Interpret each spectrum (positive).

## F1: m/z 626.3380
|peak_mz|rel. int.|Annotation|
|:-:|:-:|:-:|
|155.0712|100|C8H11O3+|
|173.0812|54|C8H13O4+|
|217.1079|52|C10H17O5+|
|261.1342|26|C12H21O6+|
|389.1806|37|C18H29O9+|
|433.2071|24|C20H33O10+ (loss of C8H19NO4)|
|477.2335|20|C22H37O11+ (loss of C6H15NO3)|
|609.3106|44|C28H49O14+ (loss of NH3)|
|610.3115|17||
|623.0317|38||
Annotation: Likely formula C28H48O14 ([M+NH4]+, ion C28H52NO14+). Class: Carboxylic acids and derivatives. It comes off at 4.9 min.

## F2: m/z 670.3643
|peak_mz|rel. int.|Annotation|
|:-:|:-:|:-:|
|155.0709|100|C8H11O3+|
|173.0811|72|C8H13O4+|
|217.1074|58|C10H17O5+|
|261.1336|33|C12H21O6+|
|389.1808|38|C18H29O9+|
|433.2065|28|C20H33O10+|
|477.2322|26|C22H37O11+ (loss of C8H19NO4)|
|521.2565|18|C24H41O12+ (loss of C6H15NO3)|
|653.3360|45|C30H53O15+ (loss of NH3)|
|654.3393|16||
Annotation: Likely formula C30H52O15 ([M+NH4]+, ion C30H56NO15+). Class: Carboxylic acids and derivatives. It comes off at 4.9 min.

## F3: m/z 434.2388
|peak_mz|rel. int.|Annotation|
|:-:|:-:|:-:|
|101.0593|10|C5H9O2+|
|111.0443|39|C6H7O2+|
|129.0540|11|C6H9O3+|
|155.0713|98|C8H11O3+|
|173.0816|100|C8H13O4+|
|183.1013|10|C10H15O3+|
|217.1075|59|C10H17O5+|
|345.1544|27|C16H25O8+ (loss of C4H11NO)|
|417.2113|57|C20H33O9+ (loss of NH3)|
|418.2141|13||
Annotation: Likely formula C20H32O9 ([M+NH4]+, ion C20H36NO9+). It comes off at 5.2 min.
Possible structures for C20H32O9 [M+NH4]+ (probability): O=C1CCCCC(=O)OCCOCCOC(=O)CCCCC(=O)OCCCCO1 (in silico): 15%; none of these: 85%

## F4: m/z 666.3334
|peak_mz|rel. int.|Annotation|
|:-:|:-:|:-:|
|155.0717|93|C8H11O3+|
|173.0818|35|C8H13O4+|
|217.1084|54|C10H17O5+|
|344.1312|47||
|389.1807|12|C18H29O9+|
|433.2064|13|C20H33O10+|
|605.2801|16|C28H45O14+ (loss of C2H7NO)|
|649.3076|100|C30H49O15+ (loss of NH3)|
|650.3098|35||
|651.3116|8||
Annotation: Composition C30H52NO15+; not identified further. Class: Carboxylic acids and derivatives. It comes off at 5.5 min.

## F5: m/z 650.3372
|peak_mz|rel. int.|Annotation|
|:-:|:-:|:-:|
|111.0441|15|C6H7O2+|
|155.0710|86|C8H11O3+|
|173.0813|100|C8H13O4+|
|217.1070|67|C10H17O5+|
|336.1324|16|C13H22NO9+|
|345.1536|16|C16H25O8+|
|389.1784|29|C18H29O9+|
|433.2052|14|C20H33O10+|
|633.3106|88|C30H49O14+ (loss of NH3)|
|634.3134|40||
Annotation: Composition C30H52NO14+; not identified further. Class: Carboxylic acids and derivatives. It comes off at 5.9 min.

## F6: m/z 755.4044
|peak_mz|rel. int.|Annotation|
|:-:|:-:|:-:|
|103.0757|100|C5H11O2+|
|117.0933|26||
|133.0866|21||
|147.0495|25||
|147.1066|29||
|173.0948|22||
|207.0265|21||
|225.0376|24||
|363.2047|24||
|451.2516|23||
Annotation: C41H52FN8O5+ fits the precursor and fragments; [M+H]+ of C41H51FN8O5. Structure not assigned. It comes off at 9.1 min.

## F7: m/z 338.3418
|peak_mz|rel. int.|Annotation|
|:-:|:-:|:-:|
|81.0696|50|C6H9+|
|97.0654|45|C6H9O+|
|107.0857|74|C8H11+|
|109.1009|53|C8H13+|
|111.0797|51|C7H11O+|
|121.1009|100|C9H13+|
|135.1169|62|C10H15+|
|303.3055|58|C22H39+ (loss of H2O + NH3)|
|321.3141|46|C22H41O+ (loss of NH3)|
|338.3404|78|C22H44NO+ precursor|
Annotation: Level 3: C22H43NO | [M+H]+ | FA 22:1 amide or isomer. Double-bond position and branching are not determined. Class: fatty acid amide. It comes off at 9.5 min.

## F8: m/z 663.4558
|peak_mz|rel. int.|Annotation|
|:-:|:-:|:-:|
|383.1444|19|C22H24O4P+|
|439.2061|32|C26H32O4P+|
|440.2093|13||
|495.2673|100|C30H40O4P+ (loss of C12H24)|
|496.2731|40||
|551.3293|60|C34H48O4P+ (loss of C8H16)|
|552.3310|18||
|607.3911|29|C38H56O4P+ (loss of C4H8)|
|608.3940|19||
|663.4532|11|C42H64O4P+ precursor|
Annotation: [M+H]+ of C42H63O4P. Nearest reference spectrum Tris(2,4-di-tert-butylphenyl)phosphate, CC(C)(C)c1ccc(OP(=O)(Oc2ccc(C(C)(C)C)cc2C(C)(C)C)Oc2ccc(C(C)(C)C)cc2C(C)(C)C)c(C(C)(C)C)c1; the fit is partial, so an isomer is as likely. Compound class: Organic acids and derivatives / Organic phosphoric acids and derivatives. It comes off at 10.6 min.

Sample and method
Mass spectrometer: maXis
Sample metadata: method: C18 reversed phase, positive mode, LC-MS/MS, maXis Impact; run type: blank
Title: Swab background analysis of catchall buccal swabs
Repository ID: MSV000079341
